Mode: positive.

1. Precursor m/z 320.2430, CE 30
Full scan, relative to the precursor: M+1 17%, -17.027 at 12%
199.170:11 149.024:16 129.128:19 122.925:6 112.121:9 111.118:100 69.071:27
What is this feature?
C16H34NO5+; most likely C16H30O5 as [M+NH4]+. No structure assigned. Retention 46.6 min.
Assigned peaks: 69.071: C5H9+; 111.118: C8H15+; 129.128: C8H17O+; 199.170: C12H23O2+

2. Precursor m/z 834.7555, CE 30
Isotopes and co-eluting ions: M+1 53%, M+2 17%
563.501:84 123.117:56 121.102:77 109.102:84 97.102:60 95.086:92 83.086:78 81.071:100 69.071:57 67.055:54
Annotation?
C52H100NO6+; most likely C52H96O6 as [M+NH4]+. No structure assigned. Likely class: Glycerolipids. Retention 46.6 min.
Assigned peaks: 67.055: C5H7+; 69.071: C5H9+; 81.071: C6H9+; 83.086: C6H11+; 95.086: C7H11+; 97.102: C7H13+; 109.102: C8H13+; 121.102: C9H13+; 123.117: C9H15+

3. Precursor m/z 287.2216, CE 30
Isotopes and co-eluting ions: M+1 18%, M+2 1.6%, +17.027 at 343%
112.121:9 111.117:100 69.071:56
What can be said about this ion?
[M+H]+ of 2,2,4-Trimethyl-1,3-pentadienol diisobutyrate (C16H30O4); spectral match. CC(C)C(=O)OCC(C)(C)C(OC(=O)C(C)C)C(C)C. Retention 46.6 min.
Assigned peaks: 69.071: C5H9+; 111.117: C8H15+

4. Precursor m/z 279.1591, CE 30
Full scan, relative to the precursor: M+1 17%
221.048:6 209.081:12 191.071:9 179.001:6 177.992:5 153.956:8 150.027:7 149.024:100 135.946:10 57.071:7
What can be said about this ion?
C16H23O4+; most likely C16H22O4 as [M+H]+. No structure assigned. Retention 46.6 min.
Assigned peaks: 57.071: C4H9+; 149.024: C8H5O3+; 191.071: C11H11O3+; 209.081: C11H13O4+
Chance of each structure for C16H22O4 [M+H]+: 30% Dibutyl phthalate, CCCCOC(=O)c1ccccc1C(=O)OCCCC; 9% Diisobutyl phthalate, CC(C)COC(=O)c1ccccc1C(=O)OCC(C)C; 61% something else

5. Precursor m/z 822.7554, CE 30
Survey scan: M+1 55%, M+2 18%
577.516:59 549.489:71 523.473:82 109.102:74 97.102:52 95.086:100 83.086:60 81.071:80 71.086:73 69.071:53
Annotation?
[M+NH4]+ of TG 48:1, C51H96O6 (rule-based lipid annotation). Retention 46.7 min.
Assigned peaks: 69.071: C5H9+; 71.086: C5H11+; 81.071: C6H9+; 83.086: C6H11+; 95.086: C7H11+; 97.102: C7H13+; 109.102: C8H13+; 523.473: C33H63O4+; 549.489: C35H65O4+

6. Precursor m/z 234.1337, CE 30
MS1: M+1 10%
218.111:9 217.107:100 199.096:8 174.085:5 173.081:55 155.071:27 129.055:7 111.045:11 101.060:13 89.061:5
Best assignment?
Composition C10H20NO5+; not identified further. Retention 46.7 min.
Assigned peaks: 89.061: C4H9O2+; 101.060: C5H9O2+; 111.045: C6H7O2+; 129.055: C6H9O3+; 155.071: C8H11O3+; 173.081: C8H13O4+; 199.096: C10H15O4+; 217.107: C10H17O5+

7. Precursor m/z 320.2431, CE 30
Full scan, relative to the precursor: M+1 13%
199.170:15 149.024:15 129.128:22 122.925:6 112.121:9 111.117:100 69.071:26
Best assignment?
C16H34NO5+; most likely C16H30O5 as [M+NH4]+. No structure assigned. Retention 46.8 min.
Assigned peaks: 69.071: C5H9+; 111.117: C8H15+; 129.128: C8H17O+; 199.170: C12H23O2+

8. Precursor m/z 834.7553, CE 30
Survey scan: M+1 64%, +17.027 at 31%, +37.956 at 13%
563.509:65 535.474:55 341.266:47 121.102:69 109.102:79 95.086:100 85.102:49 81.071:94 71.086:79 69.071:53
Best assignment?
Ion formula probably C52H100NO6+. Retention 46.9 min.
Assigned peaks: 69.071: C5H9+; 71.086: C5H11+; 81.071: C6H9+; 85.102: C6H13+; 95.086: C7H11+; 109.102: C8H13+; 121.102: C9H13+; 535.474: C34H63O4+

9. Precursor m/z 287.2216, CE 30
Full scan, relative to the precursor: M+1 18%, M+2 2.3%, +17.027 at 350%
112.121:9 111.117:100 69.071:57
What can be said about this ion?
2,2,4-Trimethyl-1,3-pentadienol diisobutyrate, C16H30O4, [M+H]+, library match (level 2). SMILES CC(C)C(=O)OCC(C)(C)C(OC(=O)C(C)C)C(C)C. Belongs to Carboxylic acids and derivatives. Retention 46.9 min.
Assigned peaks: 69.071: C5H9+; 111.117: C8H15+

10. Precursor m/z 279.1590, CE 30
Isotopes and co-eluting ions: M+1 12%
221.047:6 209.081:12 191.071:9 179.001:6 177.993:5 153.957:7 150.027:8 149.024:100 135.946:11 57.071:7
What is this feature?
C16H23O4+; most likely C16H22O4 as [M+H]+. No structure assigned. Likely class: Benzene and substituted derivatives. Retention 46.9 min.
Assigned peaks: 57.071: C4H9+; 149.024: C8H5O3+; 191.071: C11H11O3+; 209.081: C11H13O4+
Chance of each structure for C16H22O4 [M+H]+: 30% Dibutyl phthalate, CCCCOC(=O)c1ccccc1C(=O)OCCCC; 9% Diisobutyl phthalate, CC(C)COC(=O)c1ccccc1C(=O)OCC(C)C; 61% something else

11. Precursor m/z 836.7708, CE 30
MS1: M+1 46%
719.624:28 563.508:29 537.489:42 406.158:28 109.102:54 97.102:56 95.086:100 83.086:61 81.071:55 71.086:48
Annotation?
C52H102NO6+; most likely C52H98O6 as [M+NH4]+. No structure assigned. Likely class: Glycerolipids. Retention 47.0 min.
Assigned peaks: 71.086: C5H11+; 81.071: C6H9+; 83.086: C6H11+; 95.086: C7H11+; 97.102: C7H13+; 109.102: C8H13+; 537.489: C34H65O4+

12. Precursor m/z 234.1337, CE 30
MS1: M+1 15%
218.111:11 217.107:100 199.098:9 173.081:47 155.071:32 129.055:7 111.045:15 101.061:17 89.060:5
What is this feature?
Composition C10H20NO5+; not identified further. Retention 47.0 min.
Assigned peaks: 89.060: C4H9O2+; 101.061: C5H9O2+; 111.045: C6H7O2+; 129.055: C6H9O3+; 155.071: C8H11O3+; 173.081: C8H13O4+; 199.098: C10H15O4+; 217.107: C10H17O5+

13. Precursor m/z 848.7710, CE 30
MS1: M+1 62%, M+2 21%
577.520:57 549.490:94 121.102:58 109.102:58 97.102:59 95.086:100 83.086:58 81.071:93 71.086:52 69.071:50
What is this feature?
[M+NH4]+ of TG 50:2, C53H98O6 (rule-based lipid annotation). Retention 47.1 min.
Assigned peaks: 69.071: C5H9+; 71.086: C5H11+; 81.071: C6H9+; 83.086: C6H11+; 95.086: C7H11+; 97.102: C7H13+; 109.102: C8H13+; 121.102: C9H13+; 549.490: C35H65O4+; 577.520: C37H69O4+

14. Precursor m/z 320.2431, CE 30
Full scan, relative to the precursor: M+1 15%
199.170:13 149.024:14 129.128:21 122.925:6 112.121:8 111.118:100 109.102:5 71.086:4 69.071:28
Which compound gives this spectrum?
C16H34NO5+; most likely C16H30O5 as [M+NH4]+. No structure assigned. Retention 47.1 min.
Assigned peaks: 69.071: C5H9+; 71.086: C5H11+; 109.102: C8H13+; 111.118: C8H15+; 129.128: C8H17O+; 199.170: C12H23O2+

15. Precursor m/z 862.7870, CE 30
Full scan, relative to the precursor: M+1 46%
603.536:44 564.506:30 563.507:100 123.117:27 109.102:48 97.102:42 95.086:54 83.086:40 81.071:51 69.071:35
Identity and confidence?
[M+NH4]+ of TG 51:2, C54H100O6 (rule-based lipid annotation). Retention 47.1 min.
Assigned peaks: 69.071: C5H9+; 81.071: C6H9+; 83.086: C6H11+; 95.086: C7H11+; 97.102: C7H13+; 109.102: C8H13+; 123.117: C9H15+; 603.536: C39H71O4+

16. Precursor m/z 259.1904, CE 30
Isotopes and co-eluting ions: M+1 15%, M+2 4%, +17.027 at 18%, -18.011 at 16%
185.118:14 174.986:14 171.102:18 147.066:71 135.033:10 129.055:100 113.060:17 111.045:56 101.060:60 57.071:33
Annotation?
Level 3: C14H26O4 | [M+H]+ | dibutyladipate or isomer | CCCCOC(=O)CCCCC(=O)OCCCC. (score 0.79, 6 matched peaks). Retention 47.2 min.
Assigned peaks: 101.060: C5H9O2+; 111.045: C6H7O2+; 129.055: C6H9O3+; 147.066: C6H11O4+; 185.118: C10H17O3+

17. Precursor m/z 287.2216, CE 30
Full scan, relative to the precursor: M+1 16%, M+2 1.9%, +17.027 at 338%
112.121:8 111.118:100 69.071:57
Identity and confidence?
Neutral formula C16H30O4 ([M+H]+); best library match 2,2,4-Trimethyl-1,3-pentadienol diisobutyrate, SMILES CC(C)C(=O)OCC(C)(C)C(OC(=O)C(C)C)C(C)C. Retention 47.2 min.
Assigned peaks: 69.071: C5H9+; 111.118: C8H15+

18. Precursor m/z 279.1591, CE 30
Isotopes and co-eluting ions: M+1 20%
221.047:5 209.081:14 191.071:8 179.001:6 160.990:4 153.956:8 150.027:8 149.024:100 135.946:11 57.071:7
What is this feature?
C16H23O4+; most likely C16H22O4 as [M+H]+. No structure assigned. Likely class: Benzene and substituted derivatives. Retention 47.2 min.
Assigned peaks: 57.071: C4H9+; 149.024: C8H5O3+; 191.071: C11H11O3+; 209.081: C11H13O4+
Chance of each structure for C16H22O4 [M+H]+: 30% Dibutyl phthalate, CCCCOC(=O)c1ccccc1C(=O)OCCCC; 9% Diisobutyl phthalate, CC(C)COC(=O)c1ccccc1C(=O)OCC(C)C; 61% something else

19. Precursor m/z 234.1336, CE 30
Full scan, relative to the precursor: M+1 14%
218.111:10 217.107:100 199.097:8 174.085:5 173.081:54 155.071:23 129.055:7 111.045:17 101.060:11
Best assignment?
Composition C10H20NO5+; not identified further. Retention 47.3 min.
Assigned peaks: 101.060: C5H9O2+; 111.045: C6H7O2+; 129.055: C6H9O3+; 155.071: C8H11O3+; 173.081: C8H13O4+; 199.097: C10H15O4+; 217.107: C10H17O5+

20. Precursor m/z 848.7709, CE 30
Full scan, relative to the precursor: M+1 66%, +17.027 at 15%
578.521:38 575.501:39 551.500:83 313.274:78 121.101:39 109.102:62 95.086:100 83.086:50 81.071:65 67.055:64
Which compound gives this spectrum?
Ion formula probably C53H102NO6+. Retention 47.4 min.
Assigned peaks: 67.055: C5H7+; 81.071: C6H9+; 83.086: C6H11+; 95.086: C7H11+; 109.102: C8H13+; 121.101: C9H13+; 313.274: C19H37O3+

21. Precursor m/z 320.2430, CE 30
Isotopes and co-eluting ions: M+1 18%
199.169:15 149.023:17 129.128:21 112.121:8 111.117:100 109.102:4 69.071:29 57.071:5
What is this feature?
C16H34NO5+; most likely C16H30O5 as [M+NH4]+. No structure assigned. Retention 47.4 min.
Assigned peaks: 57.071: C4H9+; 69.071: C5H9+; 109.102: C8H13+; 111.117: C8H15+; 129.128: C8H17O+; 199.169: C12H23O2+

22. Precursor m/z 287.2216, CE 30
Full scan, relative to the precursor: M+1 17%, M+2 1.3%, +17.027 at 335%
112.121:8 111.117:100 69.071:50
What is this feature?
2,2,4-Trimethyl-1,3-pentadienol diisobutyrate, C16H30O4, [M+H]+, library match (level 2). SMILES CC(C)C(=O)OCC(C)(C)C(OC(=O)C(C)C)C(C)C. (Organic acids and derivatives > Carboxylic acids and derivatives). Retention 47.5 min.
Assigned peaks: 69.071: C5H9+; 111.117: C8H15+

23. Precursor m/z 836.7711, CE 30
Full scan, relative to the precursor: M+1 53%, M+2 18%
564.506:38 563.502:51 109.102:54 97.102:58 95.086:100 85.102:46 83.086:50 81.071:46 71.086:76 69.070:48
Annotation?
Lipid: TG 49:1 (C52H98O6, [M+NH4]+). Retention 47.5 min.
Assigned peaks: 69.070: C5H9+; 71.086: C5H11+; 81.071: C6H9+; 83.086: C6H11+; 85.102: C6H13+; 95.086: C7H11+; 97.102: C7H13+; 109.102: C8H13+

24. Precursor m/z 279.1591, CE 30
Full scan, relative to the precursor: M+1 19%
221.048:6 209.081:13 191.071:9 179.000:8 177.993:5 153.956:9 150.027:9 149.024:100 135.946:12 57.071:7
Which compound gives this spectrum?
C16H23O4+; most likely C16H22O4 as [M+H]+. No structure assigned. Likely class: Benzene and substituted derivatives. Retention 47.5 min.
Assigned peaks: 57.071: C4H9+; 149.024: C8H5O3+; 191.071: C11H11O3+; 209.081: C11H13O4+
Chance of each structure for C16H22O4 [M+H]+: 30% Dibutyl phthalate, CCCCOC(=O)c1ccccc1C(=O)OCCCC; 9% Diisobutyl phthalate, CC(C)COC(=O)c1ccccc1C(=O)OCC(C)C; 61% something else

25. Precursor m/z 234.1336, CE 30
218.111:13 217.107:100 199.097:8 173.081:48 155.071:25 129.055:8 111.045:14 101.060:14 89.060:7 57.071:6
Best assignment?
Composition C10H20NO5+; not identified further. Retention 47.6 min.
Assigned peaks: 57.071: C4H9+; 89.060: C4H9O2+; 101.060: C5H9O2+; 111.045: C6H7O2+; 129.055: C6H9O3+; 155.071: C8H11O3+; 173.081: C8H13O4+; 199.097: C10H15O4+; 217.107: C10H17O5+

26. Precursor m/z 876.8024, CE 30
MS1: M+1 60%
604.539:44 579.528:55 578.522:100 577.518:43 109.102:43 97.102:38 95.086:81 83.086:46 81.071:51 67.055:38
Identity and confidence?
[M+NH4]+ of TG 52:2, C55H102O6 (rule-based lipid annotation). Retention 47.7 min.
Assigned peaks: 67.055: C5H7+; 81.071: C6H9+; 83.086: C6H11+; 95.086: C7H11+; 97.102: C7H13+; 109.102: C8H13+

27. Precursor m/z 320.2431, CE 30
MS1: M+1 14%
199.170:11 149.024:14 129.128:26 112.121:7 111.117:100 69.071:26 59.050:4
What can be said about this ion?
C16H34NO5+; most likely C16H30O5 as [M+NH4]+. No structure assigned. Retention 47.7 min.
Assigned peaks: 59.050: C3H7O+; 69.071: C5H9+; 111.117: C8H15+; 129.128: C8H17O+; 199.170: C12H23O2+

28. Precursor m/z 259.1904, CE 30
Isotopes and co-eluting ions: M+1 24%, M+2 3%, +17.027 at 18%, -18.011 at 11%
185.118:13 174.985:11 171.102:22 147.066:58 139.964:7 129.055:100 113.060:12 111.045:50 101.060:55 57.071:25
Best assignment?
Formula C14H26O4, ion [M+H]+. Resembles dibutyladipate (CCCCOC(=O)CCCCC(=O)OCCCC) but not peak for peak; possibly an isomer. Compound class: Lipids and lipid-like molecules > Fatty Acyls. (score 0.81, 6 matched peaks). Retention 47.7 min.
Assigned peaks: 101.060: C5H9O2+; 111.045: C6H7O2+; 129.055: C6H9O3+; 147.066: C6H11O4+; 185.118: C10H17O3+

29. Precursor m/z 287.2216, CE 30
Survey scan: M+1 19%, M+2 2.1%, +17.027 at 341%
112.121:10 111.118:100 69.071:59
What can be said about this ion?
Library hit: 2,2,4-Trimethyl-1,3-pentadienol diisobutyrate; C16H30O4; [M+H]+; CC(C)C(=O)OCC(C)(C)C(OC(=O)C(C)C)C(C)C. Compound class: Carboxylic acids and derivatives. Retention 47.8 min.
Assigned peaks: 69.071: C5H9+; 111.118: C8H15+

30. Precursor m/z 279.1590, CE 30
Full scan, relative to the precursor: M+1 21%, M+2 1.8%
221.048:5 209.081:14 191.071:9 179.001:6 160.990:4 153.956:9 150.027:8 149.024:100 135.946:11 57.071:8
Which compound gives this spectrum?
C16H23O4+; most likely C16H22O4 as [M+H]+. No structure assigned. Likely class: Benzene and substituted derivatives. Retention 47.8 min.
Assigned peaks: 57.071: C4H9+; 149.024: C8H5O3+; 191.071: C11H11O3+; 209.081: C11H13O4+
Chance of each structure for C16H22O4 [M+H]+: 30% Dibutyl phthalate, CCCCOC(=O)c1ccccc1C(=O)OCCCC; 9% Diisobutyl phthalate, CC(C)COC(=O)c1ccccc1C(=O)OCC(C)C; 61% something else

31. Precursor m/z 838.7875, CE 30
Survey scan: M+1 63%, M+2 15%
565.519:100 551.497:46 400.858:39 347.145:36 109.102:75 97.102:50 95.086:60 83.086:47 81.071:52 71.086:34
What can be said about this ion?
C52H104NO6+; most likely C52H100O6 as [M+NH4]+. No structure assigned. Likely class: Glycerolipids. Retention 47.9 min.
Assigned peaks: 71.086: C5H11+; 83.086: C6H11+; 95.086: C7H11+; 97.102: C7H13+; 109.102: C8H13+; 565.519: C36H69O4+

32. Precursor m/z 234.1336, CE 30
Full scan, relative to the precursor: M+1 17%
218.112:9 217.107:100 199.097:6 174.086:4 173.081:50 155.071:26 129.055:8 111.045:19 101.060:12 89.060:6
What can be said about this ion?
Composition C10H20NO5+; not identified further. Retention 47.9 min.
Assigned peaks: 89.060: C4H9O2+; 101.060: C5H9O2+; 111.045: C6H7O2+; 129.055: C6H9O3+; 155.071: C8H11O3+; 173.081: C8H13O4+; 199.097: C10H15O4+; 217.107: C10H17O5+

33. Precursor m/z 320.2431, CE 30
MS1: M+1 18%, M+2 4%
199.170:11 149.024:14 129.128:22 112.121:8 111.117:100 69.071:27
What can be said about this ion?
C16H34NO5+; most likely C16H30O5 as [M+NH4]+. No structure assigned. Retention 48.0 min.
Assigned peaks: 69.071: C5H9+; 111.117: C8H15+; 129.128: C8H17O+; 199.170: C12H23O2+

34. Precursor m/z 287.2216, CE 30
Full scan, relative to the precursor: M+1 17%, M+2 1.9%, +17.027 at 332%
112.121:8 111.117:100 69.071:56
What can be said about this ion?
[M+H]+, C16H30O4, CC(C)C(=O)OCC(C)(C)C(OC(=O)C(C)C)C(C)C, 2,2,4-Trimethyl-1,3-pentadienol diisobutyrate [level 2]. Compound class: Carboxylic acids and derivatives. Retention 48.0 min.
Assigned peaks: 69.071: C5H9+; 111.117: C8H15+

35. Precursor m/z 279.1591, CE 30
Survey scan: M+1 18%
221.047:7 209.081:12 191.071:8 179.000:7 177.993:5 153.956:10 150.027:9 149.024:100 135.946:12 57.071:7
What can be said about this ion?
C16H23O4+; most likely C16H22O4 as [M+H]+. No structure assigned. Retention 48.1 min.
Assigned peaks: 57.071: C4H9+; 149.024: C8H5O3+; 191.071: C11H11O3+; 209.081: C11H13O4+
Chance of each structure for C16H22O4 [M+H]+: 30% Dibutyl phthalate, CCCCOC(=O)c1ccccc1C(=O)OCCCC; 9% Diisobutyl phthalate, CC(C)COC(=O)c1ccccc1C(=O)OCC(C)C; 61% something else

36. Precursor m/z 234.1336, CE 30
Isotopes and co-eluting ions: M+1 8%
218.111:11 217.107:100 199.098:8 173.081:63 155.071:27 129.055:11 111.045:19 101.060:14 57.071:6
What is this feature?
Composition C10H20NO5+; not identified further. Retention 48.2 min.
Assigned peaks: 57.071: C4H9+; 101.060: C5H9O2+; 111.045: C6H7O2+; 129.055: C6H9O3+; 155.071: C8H11O3+; 173.081: C8H13O4+; 199.098: C10H15O4+; 217.107: C10H17O5+

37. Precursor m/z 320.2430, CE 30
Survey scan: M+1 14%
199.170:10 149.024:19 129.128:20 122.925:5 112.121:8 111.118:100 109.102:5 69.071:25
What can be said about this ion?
C16H34NO5+; most likely C16H30O5 as [M+NH4]+. No structure assigned. Retention 48.3 min.
Assigned peaks: 69.071: C5H9+; 109.102: C8H13+; 111.118: C8H15+; 129.128: C8H17O+; 199.170: C12H23O2+

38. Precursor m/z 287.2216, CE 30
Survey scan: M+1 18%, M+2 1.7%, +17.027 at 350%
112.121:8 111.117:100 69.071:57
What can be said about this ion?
[M+H]+, C16H30O4, O(CC(C)(C)C(OC(=O)C(C)C)C(C)C)C(=O)C(C)C, 2,2,4-Trimethyl-1,3-pentadienol diisobutyrate [level 2]. Retention 48.3 min.
Assigned peaks: 69.071: C5H9+; 111.117: C8H15+

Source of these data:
Species named by the depositors: Reticulitermes speratus
Mass spectrometer: Q Exactive
This injection: tissue: Primary king midgut content; sex: male; organism: Reticulitermes speratus; isolate: PKMC_MT552
Accession: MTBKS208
